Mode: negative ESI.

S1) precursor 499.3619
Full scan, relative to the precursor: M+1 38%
125.0965 (702) = C8H13O-
144.0279 (39)
187.0966 (290) = C9H15O4-
243.1226 (263) = C12H19O5-
248.0174 (40)
251.9076 (36)
255.2317 (1000) = C16H31O2-
261.1331 (242) = C12H21O6-
499.3622 (898) = C28H51O7- (precursor)
Interpretation: The ion is C28H51O7-. Likely class: Glycerolipids. Observed at 161 s. Collision energy 35.

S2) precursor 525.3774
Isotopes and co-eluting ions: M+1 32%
97.0654 (29)
125.0966 (713) = C8H13O-
187.0966 (382) = C9H15O4-
243.1225 (187) = C12H19O5-
255.2319 (41) = C16H31O2-
261.1330 (228) = C12H21O6-
281.2471 (1000) = C18H33O2-
525.3771 (984) = C30H53O7- (precursor)
Interpretation: The ion is C30H53O7-. Likely class: Glycerolipids. Observed at 162 s. Collision energy 35.

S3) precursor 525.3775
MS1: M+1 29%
107.0375 (57)
125.0963 (515) = C8H13O-
151.1123 (59) = C10H15O-
187.0965 (292) = C9H15O4-
188.1884 (49)
238.2692 (45)
243.1225 (233) = C12H19O5-
255.2319 (90) = C16H31O2-
261.1328 (140) = C12H21O6-
281.2471 (912) = C18H33O2-
441.2012 (51)
525.3774 (1000) = C30H53O7- (precursor)
Interpretation: The ion is C30H53O7-. Likely class: Glycerolipids. Observed at 165 s. Collision energy 35.

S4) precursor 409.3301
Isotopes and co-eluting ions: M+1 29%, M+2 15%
67.9645 (59)
84.9808 (51)
127.0758 (125) = C7H11O2-
145.0861 (398) = C7H13O3-
281.2471 (1000) = C18H33O2-
310.6826 (58)
409.3320 (76) = C25H45O4- (precursor)
Interpretation: Likely formula C25H46O4 ([M-H]-, ion C25H45O4-). Observed at 172 s. Collision energy 35.

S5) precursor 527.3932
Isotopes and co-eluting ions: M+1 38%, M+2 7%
107.9737 (34)
125.0965 (599) = C8H13O-
130.8653 (38)
137.8866 (36)
167.0909 (40) = C6H15O5-
175.9631 (37)
187.0965 (394) = C9H15O4-
243.1101 (50)
243.1225 (243) = C12H19O5-
254.9157 (91)
261.1329 (266) = C12H21O6-
283.2628 (946) = C18H35O2-
297.2551 (43)
391.2324 (251)
481.2829 (130)
527.3934 (1000) = C30H55O7- (precursor)
Interpretation: The ion is C30H55O7-. Likely class: Glycerolipids. Observed at 180 s. Collision energy 35.

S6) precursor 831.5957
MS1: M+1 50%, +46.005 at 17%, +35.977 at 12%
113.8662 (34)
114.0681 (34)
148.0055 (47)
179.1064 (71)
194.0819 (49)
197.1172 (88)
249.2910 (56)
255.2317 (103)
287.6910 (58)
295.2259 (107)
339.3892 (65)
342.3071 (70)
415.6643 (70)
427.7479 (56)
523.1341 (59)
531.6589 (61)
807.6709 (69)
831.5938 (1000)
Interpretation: No annotation. Observed at 188 s. Collision energy 35.

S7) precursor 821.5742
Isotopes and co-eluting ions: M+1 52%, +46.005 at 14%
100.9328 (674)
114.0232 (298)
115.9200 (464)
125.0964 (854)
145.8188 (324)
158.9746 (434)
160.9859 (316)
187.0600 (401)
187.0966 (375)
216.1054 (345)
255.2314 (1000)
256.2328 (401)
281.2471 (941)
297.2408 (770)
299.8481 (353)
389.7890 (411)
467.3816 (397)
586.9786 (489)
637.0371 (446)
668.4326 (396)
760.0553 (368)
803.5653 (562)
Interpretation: Not annotated. Observed at 188 s. Collision energy 35.

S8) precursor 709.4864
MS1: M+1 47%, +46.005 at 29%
132.1264 (249)
160.9410 (287)
281.2487 (1000) = C18H33O2-
330.1057 (254)
351.9833 (343)
662.9177 (345)
Interpretation: The ion is C38H70NaO10-. This ion alone may not settle the call. Observed at 193 s. Collision energy 35.

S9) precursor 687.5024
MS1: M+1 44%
164.9721 (62)
255.2312 (1000) = C16H31O2-
290.8155 (59)
311.2213 (93) = C18H31O4-
329.2304 (161) = C18H33O5-
381.1916 (63)
Interpretation: The ion is C38H71O10-. Observed at 196 s. Collision energy 35.

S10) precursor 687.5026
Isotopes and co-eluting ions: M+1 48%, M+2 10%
127.8772 (30)
169.8603 (30)
220.1710 (31)
255.2312 (1000) = C16H31O2-
311.2206 (144) = C18H31O4-
329.2310 (203) = C18H33O5-
361.1285 (32)
375.9865 (34)
509.3281 (60) = C25H49O10-
567.4622 (48) = C34H63O6-
580.1157 (33)
Interpretation: The ion is C38H71O10-. Observed at 198 s. Collision energy 35.

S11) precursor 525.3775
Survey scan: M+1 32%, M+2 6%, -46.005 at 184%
109.0652 (39)
127.0757 (42) = C7H11O2-
136.0522 (25)
137.0599 (380) = C8H9O2-
151.0754 (88) = C9H11O2-
153.0548 (23)
155.0705 (69) = C8H11O3-
165.0908 (33)
193.0860 (101) = C11H13O3-
281.2833 (52) = C19H37O-
323.2937 (69) = C21H39O2-
341.3044 (486) = C21H41O3-
419.3511 (1000) = C27H47O3-
419.3842 (31)
461.3601 (47) = C29H49O4- loss of CH2O2 + H2O
479.3719 (157) = C29H51O5- loss of CH2O2
Interpretation: The ion is C30H53O7-. Observed at 199 s. Collision energy 35.

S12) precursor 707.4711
99.0088 (1000)
106.9828 (212)
106.9870 (273)
248.2912 (210)
255.2319 (344) = C16H31O2-
279.8185 (202)
281.2492 (325) = C18H33O2-
343.3400 (193) = C22H44FO-
355.7700 (188)
489.1070 (193)
643.4573 (255)
662.5529 (236)
Interpretation: The ion is C38H66F3O8-. Likely class: Fatty Acyls. This ion alone may not settle the call. Observed at 199 s. Collision energy 35.

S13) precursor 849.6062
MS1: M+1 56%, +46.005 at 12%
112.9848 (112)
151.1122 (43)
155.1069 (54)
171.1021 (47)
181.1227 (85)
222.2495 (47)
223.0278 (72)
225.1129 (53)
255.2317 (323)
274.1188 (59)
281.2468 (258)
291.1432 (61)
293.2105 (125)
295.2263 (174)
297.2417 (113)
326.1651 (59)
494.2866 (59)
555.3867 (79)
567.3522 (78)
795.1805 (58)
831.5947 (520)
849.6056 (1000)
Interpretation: No annotation. Observed at 200 s. Collision energy 35.

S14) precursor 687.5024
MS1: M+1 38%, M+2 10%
255.2314 (1000) = C16H31O2-
283.2627 (113) = C18H35O2-
311.2206 (90) = C18H31O4-
329.2314 (161) = C18H33O5-
567.4594 (43) = C34H63O6-
641.4247 (20)
Interpretation: The ion is C38H71O10-. Observed at 205 s. Collision energy 35.

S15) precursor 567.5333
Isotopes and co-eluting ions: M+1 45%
255.2301 (24)
283.2628 (1000) = C18H35O2-
311.2215 (44)
Interpretation: The ion is C36H71O4-. Observed at 205 s. Collision energy 35.

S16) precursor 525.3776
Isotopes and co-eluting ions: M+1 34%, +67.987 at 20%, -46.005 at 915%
109.0654 (30)
123.0445 (22)
127.0758 (57) = C7H11O2-
136.0523 (34)
137.0601 (443) = C8H9O2-
151.0755 (50) = C9H11O2-
155.0706 (98) = C8H11O3-
165.0912 (66) = C10H13O2-
193.0860 (125) = C11H13O3-
281.2836 (78) = C19H37O-
323.2939 (63) = C21H39O2-
341.3043 (576) = C21H41O3-
419.3510 (1000) = C27H47O3-
461.3617 (56) = C29H49O4- loss of CH2O2 + H2O
479.3719 (127) = C29H51O5- loss of CH2O2
Interpretation: The ion is C30H53O7-. Observed at 206 s. Collision energy 35.

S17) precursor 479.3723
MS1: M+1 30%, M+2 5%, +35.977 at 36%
109.0653 (31)
123.0444 (41) = C7H7O2-
127.0757 (70) = C7H11O2-
136.0522 (75)
137.0600 (548) = C8H9O2-
151.0756 (76) = C9H11O2-
155.0705 (92) = C8H11O3-
165.0912 (72) = C10H13O2-
193.0860 (120) = C11H13O3-
281.2836 (84) = C19H37O-
323.2938 (61) = C21H39O2-
341.3043 (515) = C21H41O3-
419.3510 (1000) = C27H47O3- loss of C2H4O2
461.3615 (45) = C29H49O4- loss of H2O
Interpretation: Ion formula probably C29H51O5-. Observed at 207 s. Collision energy 35.

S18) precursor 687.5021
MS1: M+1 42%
89.9952 (39)
93.9216 (41)
179.1269 (41) = C8H19O4-
191.1479 (45)
255.2313 (1000) = C16H31O2-
311.2213 (96) = C18H31O4-
329.2316 (103) = C18H33O5-
583.6415 (53)
Interpretation: The ion is C38H71O10-. Observed at 208 s. Collision energy 35.

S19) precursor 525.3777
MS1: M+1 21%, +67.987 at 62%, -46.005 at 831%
115.0742 (28)
123.1394 (25)
127.0757 (71) = C7H11O2-
137.0599 (424) = C8H9O2-
151.0757 (61) = C9H11O2-
155.0707 (57) = C8H11O3-
165.0909 (37)
193.0859 (196) = C11H13O3-
211.7689 (24)
229.0057 (22)
281.1641 (24)
281.2831 (62) = C19H37O-
323.2944 (44) = C21H39O2-
325.2733 (30)
326.9578 (29)
341.3043 (455) = C21H41O3-
419.3512 (1000) = C27H47O3-
419.3839 (45) = C28H51O2-
420.0363 (25)
461.3605 (45) = C29H49O4- loss of CH2O2 + H2O
479.3724 (121) = C29H51O5- loss of CH2O2
506.1559 (24)
Interpretation: The ion is C30H53O7-. Observed at 210 s. Collision energy 35.

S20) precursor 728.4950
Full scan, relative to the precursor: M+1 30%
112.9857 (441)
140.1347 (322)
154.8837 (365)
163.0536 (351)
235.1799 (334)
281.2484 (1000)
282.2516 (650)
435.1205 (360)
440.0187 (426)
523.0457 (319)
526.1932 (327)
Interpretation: Not annotated. Observed at 214 s. Collision energy 35.

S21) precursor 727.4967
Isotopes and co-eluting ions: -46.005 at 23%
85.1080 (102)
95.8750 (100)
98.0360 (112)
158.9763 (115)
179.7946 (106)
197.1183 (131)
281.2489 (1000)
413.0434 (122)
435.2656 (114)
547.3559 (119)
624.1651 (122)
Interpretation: No confident match or formula. Observed at 214 s. Collision energy 35.

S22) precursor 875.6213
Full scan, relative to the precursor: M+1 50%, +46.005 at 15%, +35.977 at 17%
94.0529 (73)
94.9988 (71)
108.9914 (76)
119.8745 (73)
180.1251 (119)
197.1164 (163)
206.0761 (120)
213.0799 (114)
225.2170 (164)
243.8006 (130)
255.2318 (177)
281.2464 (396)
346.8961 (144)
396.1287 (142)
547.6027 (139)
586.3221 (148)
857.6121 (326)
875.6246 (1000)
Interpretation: No confident match or formula. Observed at 220 s. Collision energy 35.

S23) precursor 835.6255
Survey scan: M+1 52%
96.8738 (20)
114.9954 (20)
125.0963 (32) = C8H13O-
155.1067 (122) = C9H15O2-
163.1122 (35) = C11H15O-
171.1013 (35) = C9H15O3-
181.1221 (44) = C11H17O2-
199.0966 (49) = C10H15O4-
201.8490 (26)
217.1072 (30) = C10H17O5-
225.1122 (58) = C12H17O4-
255.2318 (190) = C16H31O2-
273.1334 (45) = C13H21O6-
281.2469 (153) = C18H33O2-
297.2421 (181) = C18H33O3-
334.8772 (27)
520.1491 (28)
555.3879 (47) = C31H55O8-
571.3792 (43) = C31H55O9-
611.6668 (29)
640.7449 (26)
835.6259 (1000) = C49H87O10- (precursor)
Interpretation: The ion is C49H87O10-. Observed at 221 s. Collision energy 35.

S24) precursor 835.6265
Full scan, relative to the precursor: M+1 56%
96.9099 (15)
106.0474 (20)
155.1068 (91) = C9H15O2-
171.1012 (28) = C9H15O3-
174.2166 (22)
182.8981 (28)
183.0438 (22) = C12H7O2-
186.0579 (25)
199.0959 (43) = C10H15O4-
217.1073 (33) = C10H17O5-
240.1562 (26)
255.2314 (110) = C16H31O2-
281.2472 (168) = C18H33O2-
291.1438 (34) = C13H23O7-
297.2416 (153) = C18H33O3-
323.2242 (31) = C19H31O4-
555.3887 (63) = C31H55O8-
571.3809 (60) = C31H55O9-
835.6259 (1000) = C49H87O10- (precursor)
Interpretation: The ion is C49H87O10-. Observed at 227 s. Collision energy 35.

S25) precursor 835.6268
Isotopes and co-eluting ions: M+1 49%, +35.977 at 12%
125.0964 (24) = C8H13O-
133.1593 (19)
141.9316 (19)
155.1067 (116) = C9H15O2-
171.1014 (32) = C9H15O3-
207.1012 (21) = C12H15O3-
217.1064 (47) = C10H17O5-
218.1515 (20)
255.2315 (122) = C16H31O2-
273.1331 (43) = C13H21O6-
279.2305 (25) = C18H31O2-
281.2469 (123) = C18H33O2-
297.2417 (151) = C18H33O3-
327.7422 (22)
366.2841 (25)
555.3876 (70) = C31H55O8-
571.3846 (57) = C31H55O9-
597.4000 (29) = C33H57O9-
699.5567 (56) = C44H75O6-
835.6262 (1000) = C49H87O10- (precursor)
Interpretation: The ion is C49H87O10-. Observed at 230 s. Collision energy 35.

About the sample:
Species: Homo sapiens
Instrument: Obitrap ID-X Tribrid
Time: 2-10 days (fresh, pre-placement)
Method: HILIC, negative ESI, metabolomics
Material: tibial bone
Clinical group: deceased body donor
Decomposition stage: Fresh
Dataset: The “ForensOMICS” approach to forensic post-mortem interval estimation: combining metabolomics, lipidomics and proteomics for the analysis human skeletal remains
